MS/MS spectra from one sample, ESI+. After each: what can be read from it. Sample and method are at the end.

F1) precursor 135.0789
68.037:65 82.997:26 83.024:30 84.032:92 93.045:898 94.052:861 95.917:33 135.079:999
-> Unassigned. Elutes at 9.3 min.

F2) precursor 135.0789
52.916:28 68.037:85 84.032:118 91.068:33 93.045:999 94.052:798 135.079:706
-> No annotation. Elutes at 9.2 min.

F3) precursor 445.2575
55.055:64[C4H7+] 67.054:81[C5H7+] 79.055:121[C6H7+] 81.070:248[C6H9+] 93.070:142[C7H9+] 95.086:100[C7H11+] 107.086:137[C8H11+] 119.086:80[C9H11+] 121.101:71[C9H13+] 133.102:71[C10H13+] 135.117:167[C10H15+] 151.075:189[C9H11O2+] 154.063:89 169.086:91[C9H13O3+] 197.081:999[C10H13O4+] 231.102:88 237.113:85 445.260:92[precursor]
-> Ion formula C26H37O6+; adduct and structure open. Elutes at 7.8 min.

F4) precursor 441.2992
67.054:81[C5H7+] 69.070:77[C5H9+] 81.070:246[C6H9+] 93.070:153[C7H9+] 95.085:312[C7H11+] 107.085:128[C8H11+] 109.101:204[C8H13+] 123.080:91[C8H11O+] 123.116:82[C9H15+] 133.101:86[C10H13+] 135.080:73[C9H11O+] 151.075:999[C9H11O2+] 151.112:83[C10H15O+] 177.091:94[C11H13O2+] 189.091:96[C12H13O2+] 191.106:377[C12H15O2+] 235.169:83[C15H23O2+] 441.296:201[precursor]
-> Ion formula probably C28H41O4+. Likely class: Prenol lipids. Elutes at 8.3 min.

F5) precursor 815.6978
60.081:46[C3H10N+] 71.073:16 86.096:212[C5H12N+] 91.070:17 98.985:17 104.107:20 125.000:145[C2H6O4P+] 184.073:999[C5H15NO4P+] 235.263:10
-> Level 3: SM 42:1;O2 | C47H95N2O6P | [M+H]+. Elutes at 8.7 min.

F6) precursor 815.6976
60.081:72[C3H10N+] 71.073:21 73.081:13 73.918:14 73.928:15 83.986:12 86.096:276[C5H12N+] 104.106:27 125.000:182[C2H6O4P+] 171.025:14 184.073:999[C5H15NO4P+] 297.847:13 325.939:14 383.453:15 749.017:18
-> [M+H]+ of SM 42:1;O2, C47H95N2O6P (rule-based lipid annotation). Elutes at 9.0 min.

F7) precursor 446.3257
55.054:85[C4H7+] 67.054:40 69.070:46[C5H9+] 81.070:70[C6H9+] 91.054:164[C7H7+] 91.066:44 93.069:35 119.049:154[C8H7O+] 123.044:148[C7H7O2+] 136.076:994[C8H10NO+] 147.044:77[C9H7O2+] 165.055:303[C9H9O3+] 167.069:35 182.081:999[C9H12NO3+] 184.215:39
-> Ion formula C27H44NO4+; adduct and structure open. Likely class: Carboxylic acids and derivatives. Elutes at 8.4 min.

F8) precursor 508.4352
55.054:47[C4H7+] 57.070:69[C4H9+] 69.070:141[C5H9+] 81.070:47[C6H9+] 157.801:46 165.091:712[C10H13O2+] 205.898:50 427.356:999[C29H47O2+ loss of C2H11NO2]
-> Ion formula C31H58NO4+; adduct and structure open. Likely class: Prenol lipids. Elutes at 8.7 min.

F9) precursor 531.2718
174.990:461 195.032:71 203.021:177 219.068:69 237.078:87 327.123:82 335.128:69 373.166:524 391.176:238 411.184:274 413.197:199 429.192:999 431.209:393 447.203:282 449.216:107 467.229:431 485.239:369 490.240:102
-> No annotation. Elutes at 6.9 min.

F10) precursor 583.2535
68.040:49 87.981:42 126.867:49 297.123:665[C17H17N2O3+] 299.139:302[C17H19N2O3+] 583.253:999[precursor]
-> Ion formula C33H35N4O6+; adduct and structure open. Elutes at 9.2 min.
Possible structures for C33H34N4O6 [M+H]+ (probability): 0.36 C=CC1=C(C)C(=O)NC1=Cc1[nH]c(Cc2[nH]c3c(c2CCC(=O)O)C(C)C2=C(C=C)C(=O)NC2=C3)c(CCC(=O)O)c1C | 0.04 COc1cn2c(c(Cc3c4n(cc(OC)c3=O)-c3c(ccnc3CC(C)C)C4O)c1=O)C(=O)c1ccnc(CC(C)C)c1-2 (in silico) | 0.60 other

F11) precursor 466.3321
75.026:999[C3H7S+] 81.070:105[C6H9+] 92.053:187[C3H10NS+] 93.070:102[C7H9+] 95.086:96[C7H11+] 104.107:167[C5H14NO+] 105.070:91[C8H9+] 107.086:134[C8H11+] 109.101:60[C8H13+] 119.086:95[C9H11+] 133.102:86[C10H13+] 159.117:92[C12H15+] 215.179:105[C16H23+] 321.259:77 339.268:66[C24H35O+ loss of C3H13NO2S] 413.302:204 430.313:816[C27H44NOS+ loss of 2 H2O] 448.326:114
-> C27H48NO3S+; most likely C27H47NO3S as [M+H]+. No structure assigned. Likely class: Steroids and steroid derivatives. Elutes at 7.1 min.
Possible structures for C27H47NO3S [M+H]+ (probability): 0.16 CSCCNC(=O)CCC(C)C1CCC2C3CCC4CC(O)CCC4(C)C3CC(O)C12C | 0.11 CSCCNC(=O)CCC(C)C1CCC2C3C(O)CC4CC(O)CCC4(C)C3CCC12C | 0.03 CSCCNC(=O)CCC(C)C1CCC2C3CC(O)C4CC(O)CCC4(C)C3CCC12C (in silico) | 0.70 other

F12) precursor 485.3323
57.070:52[C4H9+] 69.070:25 71.085:30 84.044:604[C4H6NO+] 89.071:47[C3H9N2O+] 95.086:27 101.071:198[C4H9N2O+] 102.055:41[C4H8NO2+] 130.050:864[C5H8NO3+] 147.076:999[C5H11N2O3+] 174.859:24 184.060:52[C8H10NO4+] 200.104:42 201.087:99[C8H13N2O4+] 211.206:47[C14H27O+] 218.113:497[C8H16N3O4+] 268.228:40[C16H30NO2+] 339.265:30
-> C24H45N4O6+; most likely C24H44N4O6 as [M+H]+. No structure assigned. Likely class: Carboxylic acids and derivatives. Elutes at 7.0 min.
Possible structures for C24H44N4O6 [M+H]+ (probability): 0.49 CCCCCCCCCCCCCC(=O)NCC(=O)NC(C)C(=O)NC(CCC(N)=O)C(=O)O | 0.51 other

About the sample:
Species: Mus musculus
Mass spectrometer: Q Exactive
Preparation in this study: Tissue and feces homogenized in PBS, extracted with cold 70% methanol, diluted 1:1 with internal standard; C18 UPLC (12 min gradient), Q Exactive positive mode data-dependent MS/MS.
Extract: 70% methanol
Material: cecum
Dataset: BAAT knockout mouse metabolome
